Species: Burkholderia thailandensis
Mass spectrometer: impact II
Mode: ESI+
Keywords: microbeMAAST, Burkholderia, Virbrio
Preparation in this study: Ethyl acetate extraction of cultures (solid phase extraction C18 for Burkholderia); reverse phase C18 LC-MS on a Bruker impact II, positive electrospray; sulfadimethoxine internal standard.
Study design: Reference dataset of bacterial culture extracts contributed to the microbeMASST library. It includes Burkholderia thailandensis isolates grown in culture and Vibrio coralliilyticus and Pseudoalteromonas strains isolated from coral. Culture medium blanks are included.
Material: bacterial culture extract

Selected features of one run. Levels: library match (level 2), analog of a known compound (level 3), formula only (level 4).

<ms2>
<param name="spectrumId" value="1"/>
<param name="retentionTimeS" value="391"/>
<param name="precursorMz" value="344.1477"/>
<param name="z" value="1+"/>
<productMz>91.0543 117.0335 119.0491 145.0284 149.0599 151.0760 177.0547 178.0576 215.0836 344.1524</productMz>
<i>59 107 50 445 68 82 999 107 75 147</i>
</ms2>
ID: Assigned ions: 177.0547 C10H9O3+, 145.0284 C9H5O2+. Neutral formula C19H21NO5 ([M+H]+); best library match n-feruloyl-3-methoxytyramine, SMILES COc1cc(C=CC(O)=NCCc2ccc(O)c(OC)c2)ccc1O. Belongs to Phenylpropanoids and polyketides / Cinnamic acids and derivatives.

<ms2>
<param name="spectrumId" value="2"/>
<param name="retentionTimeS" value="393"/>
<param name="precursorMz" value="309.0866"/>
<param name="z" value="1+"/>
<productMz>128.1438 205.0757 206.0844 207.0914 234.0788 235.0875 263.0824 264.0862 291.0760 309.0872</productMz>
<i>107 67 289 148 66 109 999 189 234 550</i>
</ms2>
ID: Peaks explained: 291.0760 C17H11N2O3+, 263.0824 C16H11N2O2+, 235.0875 C15H11N2O+, 207.0914 C14H11N2+. Likely formula C17H12N2O4 ([M+H]+, ion C17H13N2O4+). Class: Harmala alkaloids.
Structure candidates for C17H12N2O4 [M+H]+, most likely first: Flazin, O=C(O)c1cc2c([nH]c3ccccc32)c(-c2ccc(CO)o2)n1, p=0.47; Chaetominedione, O=c1[nH]c(=O)c(-c2ccc(CO)o2)c2[nH]c3ccccc3cc1-2, p=0.10; O=C(O)c1cccc2[nH]c(C=Cc3ccc4c(c3)OOC4)nc12, p=0.08; O=C1c2ncccc2-c2[nH]c(=O)c3cc(CO)c(CO)cc3c21, p=0.03; something else, p=0.32

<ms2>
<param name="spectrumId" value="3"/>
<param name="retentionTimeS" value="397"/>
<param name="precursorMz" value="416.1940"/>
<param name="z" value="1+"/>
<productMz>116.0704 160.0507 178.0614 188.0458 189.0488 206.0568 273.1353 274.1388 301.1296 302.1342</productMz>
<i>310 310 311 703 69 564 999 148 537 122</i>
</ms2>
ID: Assigned ions: 273.1353 C14H17N4O2+, 206.0568 C9H8N3O3+, 188.0458 C9H6N3O2+. Likely formula C20H25N5O5 ([M+H]+, ion C20H26N5O5+). Class: Carboxylic acids and derivatives.

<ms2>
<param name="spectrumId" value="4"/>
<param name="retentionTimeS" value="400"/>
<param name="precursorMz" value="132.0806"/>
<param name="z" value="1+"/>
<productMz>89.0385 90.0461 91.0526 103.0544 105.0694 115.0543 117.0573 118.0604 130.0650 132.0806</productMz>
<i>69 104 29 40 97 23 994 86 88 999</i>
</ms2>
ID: Peaks explained: 105.0694 C8H9+, 103.0544 C8H7+, 89.0385 C7H5+. Composition C9H10N+; not identified further.

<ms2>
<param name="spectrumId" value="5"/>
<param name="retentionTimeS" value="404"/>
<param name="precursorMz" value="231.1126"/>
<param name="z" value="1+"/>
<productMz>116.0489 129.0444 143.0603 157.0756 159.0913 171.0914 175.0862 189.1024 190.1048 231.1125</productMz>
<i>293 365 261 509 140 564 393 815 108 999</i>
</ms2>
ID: Fragments: 189.1024 C11H13N2O+, 171.0914 C11H11N2+. Likely formula C13H14N2O2 ([M+H]+, ion C13H15N2O2+).
Structure candidates for C13H14N2O2 [M+H]+, most likely first: ethyl 2-(3-methylquinoxalin-2-yl)acetate, CCOC(=O)Cc1nc2ccccc2nc1C, p=0.13; something else, p=0.87

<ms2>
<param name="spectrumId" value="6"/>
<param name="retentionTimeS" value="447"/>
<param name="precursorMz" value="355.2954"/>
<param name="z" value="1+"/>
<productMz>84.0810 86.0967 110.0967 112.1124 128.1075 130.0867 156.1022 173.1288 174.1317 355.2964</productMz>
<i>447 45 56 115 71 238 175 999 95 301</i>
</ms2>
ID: Peaks explained: 173.1288 C8H17N2O2+, 156.1022 C8H14NO2+, 130.0867 C6H12NO2+, 128.1075 C7H14NO+, 112.1124 C7H14N+, 84.0810 C5H10N+. Composition C20H39N2O3+; not identified further. Class: Carboxylic acids and derivatives.

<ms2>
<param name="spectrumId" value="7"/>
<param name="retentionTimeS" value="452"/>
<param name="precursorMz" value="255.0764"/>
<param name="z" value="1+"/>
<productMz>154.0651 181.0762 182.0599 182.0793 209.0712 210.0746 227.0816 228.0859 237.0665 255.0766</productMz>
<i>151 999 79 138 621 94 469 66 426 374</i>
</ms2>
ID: Likely formula C14H10N2O3 ([M+H]+, ion C14H11N2O3+).
Structure candidates for C14H10N2O3 [M+H]+, most likely first: 9H-Pyrido(3,4-b)indole-3-carboxylic acid, 1-acetyl-, CC(=O)c1nc(C(=O)O)cc2c1[nH]c1ccccc12, p=0.15; O=C(O)c1cc2c([nH]c3ccccc32)c(C=CO)n1 (in silico), p=0.10; something else, p=0.75

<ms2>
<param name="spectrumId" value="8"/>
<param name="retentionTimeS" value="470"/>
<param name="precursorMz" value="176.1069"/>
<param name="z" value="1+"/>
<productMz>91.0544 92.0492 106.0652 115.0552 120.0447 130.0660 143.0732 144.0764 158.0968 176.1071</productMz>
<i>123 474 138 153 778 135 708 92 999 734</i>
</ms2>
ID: Assigned ions: 158.0968 C11H12N+, 120.0447 C7H6NO+, 92.0492 C6H6N+. Likely formula C11H13NO ([M+H]+, ion C11H14NO+).

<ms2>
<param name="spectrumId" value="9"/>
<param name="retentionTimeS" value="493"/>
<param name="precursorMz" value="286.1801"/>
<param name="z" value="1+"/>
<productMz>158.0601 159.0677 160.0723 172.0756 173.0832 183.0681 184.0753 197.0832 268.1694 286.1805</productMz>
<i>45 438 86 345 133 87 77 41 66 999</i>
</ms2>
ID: Assigned ions: 268.1694 C18H22NO+, 184.0753 C12H10NO+, 172.0756 C11H10NO+, 158.0601 C10H8NO+. Likely formula C18H23NO2 ([M+H]+, ion C18H24NO2+). Class: Quinolines and derivatives.
Structure candidates for C18H23NO2 [M+H]+, most likely first: CCCCCCC(=O)CCc1cc(=O)c2ccccc2[nH]1 (in silico), p=0.15; 3-methyl-2-octanoyl-1H-quinolin-4-one, CCCCCCCC(=O)c1[nH]c2ccccc2c(=O)c1C, p=0.06; CC(=O)CCCCCCCc1cc(=O)c2ccccc2[nH]1, p=0.03; something else, p=0.76

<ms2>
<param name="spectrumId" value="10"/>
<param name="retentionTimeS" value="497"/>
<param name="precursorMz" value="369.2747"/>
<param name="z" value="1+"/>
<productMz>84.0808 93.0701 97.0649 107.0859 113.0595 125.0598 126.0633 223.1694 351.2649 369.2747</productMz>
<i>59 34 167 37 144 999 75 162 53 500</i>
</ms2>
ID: Main product ions: 223.1694 C14H23O2+, 125.0598 C7H9O2+, 97.0649 C6H9O+. Likely formula C20H36N2O4 ([M+H]+, ion C20H37N2O4+).

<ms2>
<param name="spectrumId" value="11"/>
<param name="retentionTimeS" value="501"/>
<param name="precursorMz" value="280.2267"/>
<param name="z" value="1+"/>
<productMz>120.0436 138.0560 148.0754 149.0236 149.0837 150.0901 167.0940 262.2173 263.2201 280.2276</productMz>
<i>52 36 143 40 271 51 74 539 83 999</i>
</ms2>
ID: Likely formula C17H29NO2 ([M+H]+, ion C17H30NO2+).

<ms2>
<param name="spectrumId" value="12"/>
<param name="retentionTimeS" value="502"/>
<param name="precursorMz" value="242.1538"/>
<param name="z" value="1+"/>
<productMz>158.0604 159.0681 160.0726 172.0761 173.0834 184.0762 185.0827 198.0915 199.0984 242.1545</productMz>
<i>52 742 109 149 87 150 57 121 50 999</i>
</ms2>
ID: Main product ions: 198.0915 C13H12NO+, 184.0762 C12H10NO+, 172.0761 C11H10NO+, 158.0604 C10H8NO+. Composition C16H20NO+; not identified further. Class: Quinolines and derivatives.

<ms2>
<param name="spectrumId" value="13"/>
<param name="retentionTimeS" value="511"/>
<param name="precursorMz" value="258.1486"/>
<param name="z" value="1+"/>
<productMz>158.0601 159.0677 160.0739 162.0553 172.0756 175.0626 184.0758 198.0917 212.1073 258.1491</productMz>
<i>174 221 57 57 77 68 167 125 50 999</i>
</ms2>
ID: Assigned ions: 198.0917 C13H12NO+, 184.0758 C12H10NO+, 158.0601 C10H8NO+. C16H20NO2+ fits the precursor and fragments; [M+H]+ of C16H19NO2. Structure not assigned.

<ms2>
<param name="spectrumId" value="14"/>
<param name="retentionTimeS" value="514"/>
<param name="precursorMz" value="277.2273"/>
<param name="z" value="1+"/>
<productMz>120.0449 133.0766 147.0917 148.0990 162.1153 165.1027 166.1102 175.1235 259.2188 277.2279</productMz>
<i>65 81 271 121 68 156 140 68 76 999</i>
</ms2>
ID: Fragments: 165.1027 C9H13N2O+, 147.0917 C9H11N2+, 133.0766 C8H9N2+. Composition C17H29N2O+; not identified further.

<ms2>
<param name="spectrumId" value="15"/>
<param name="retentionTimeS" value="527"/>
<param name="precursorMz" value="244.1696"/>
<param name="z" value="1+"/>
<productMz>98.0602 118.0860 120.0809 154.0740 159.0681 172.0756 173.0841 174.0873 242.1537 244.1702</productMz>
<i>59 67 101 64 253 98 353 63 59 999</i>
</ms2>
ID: Main product ions: 172.0756 C11H10NO+, 120.0809 C8H10N+, 98.0602 C5H8NO+. Likely formula C16H21NO ([M+H]+, ion C16H22NO+). Class: Quinolines and derivatives.
Structure candidates for C16H21NO [M+H]+, most likely first: 2-hexyl-1-methylquinolin-4-one, CCCCCCc1cc(=O)c2ccccc2n1C, p=0.24; 3-hexyl-2-methyl-1H-quinolin-4-one, CCCCCCc1c(C)[nH]c2ccccc2c1=O, p=0.09; HHQ, CCCCCCCc1cc(=O)c2ccccc2[nH]1, p=0.07; something else, p=0.60

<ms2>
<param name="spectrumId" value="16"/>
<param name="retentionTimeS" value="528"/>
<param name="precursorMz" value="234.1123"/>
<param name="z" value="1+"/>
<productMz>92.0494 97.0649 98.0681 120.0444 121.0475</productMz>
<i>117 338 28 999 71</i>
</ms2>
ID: Assigned ions: 120.0444 C7H6NO+, 97.0649 C6H9O+, 92.0494 C6H6N+. Likely formula C13H15NO3 ([M+H]+, ion C13H16NO3+). Class: Benzene and substituted derivatives.
Structure candidates for C13H15NO3 [M+H]+, most likely first: 2-(hex-2-enoylamino)benzoic acid, CCCC=CC(=O)Nc1ccccc1C(=O)O, p=0.23; something else, p=0.77

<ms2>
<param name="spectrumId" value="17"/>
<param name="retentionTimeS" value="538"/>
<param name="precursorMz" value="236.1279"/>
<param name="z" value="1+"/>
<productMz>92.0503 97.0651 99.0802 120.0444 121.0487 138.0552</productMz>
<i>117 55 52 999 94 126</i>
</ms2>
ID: Assigned ions: 138.0552 C7H8NO2+, 120.0444 C7H6NO+, 99.0802 C6H11O+, 97.0651 C6H9O+, 92.0503 C6H6N+. Likely formula C13H17NO3 ([M+H]+, ion C13H18NO3+). Class: Benzene and substituted derivatives.

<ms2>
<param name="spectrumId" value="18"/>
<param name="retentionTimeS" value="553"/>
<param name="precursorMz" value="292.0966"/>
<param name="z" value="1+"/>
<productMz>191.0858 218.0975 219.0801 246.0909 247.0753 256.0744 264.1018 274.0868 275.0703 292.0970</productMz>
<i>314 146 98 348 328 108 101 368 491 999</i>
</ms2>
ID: Peaks explained: 275.0703 C18H11O3+, 274.0868 C18H12NO2+, 246.0909 C17H12NO+. Likely formula C18H13NO3 ([M+H]+, ion C18H14NO3+).

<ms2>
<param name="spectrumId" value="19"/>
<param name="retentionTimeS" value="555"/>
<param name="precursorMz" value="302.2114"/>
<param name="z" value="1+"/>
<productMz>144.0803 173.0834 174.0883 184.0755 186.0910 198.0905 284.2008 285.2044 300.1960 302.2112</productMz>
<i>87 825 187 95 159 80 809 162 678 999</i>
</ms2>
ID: Fragments: 284.2008 C19H26NO+, 186.0910 C12H12NO+, 144.0803 C10H10N+. Likely formula C19H27NO2 ([M+H]+, ion C19H28NO2+). Class: Quinolines and derivatives.
Structure candidates for C19H27NO2 [M+H]+, most likely first: CCCCCCCCCc1c(C)c(O)c2ccccc2[n+]1[O-], p=0.26; Cc1c(CCCCCCCCCO)[nH]c2ccccc2c1=O (in silico), p=0.04; something else, p=0.70

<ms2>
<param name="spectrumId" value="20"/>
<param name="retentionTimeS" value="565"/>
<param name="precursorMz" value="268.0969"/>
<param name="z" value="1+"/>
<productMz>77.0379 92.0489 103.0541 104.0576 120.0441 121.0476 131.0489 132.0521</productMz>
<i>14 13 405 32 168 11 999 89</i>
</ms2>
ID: Peaks explained: 131.0489 C9H7O+, 120.0441 C7H6NO+, 103.0541 C8H7+. Composition C16H14NO3+; not identified further. Class: Cinnamic acids and derivatives.
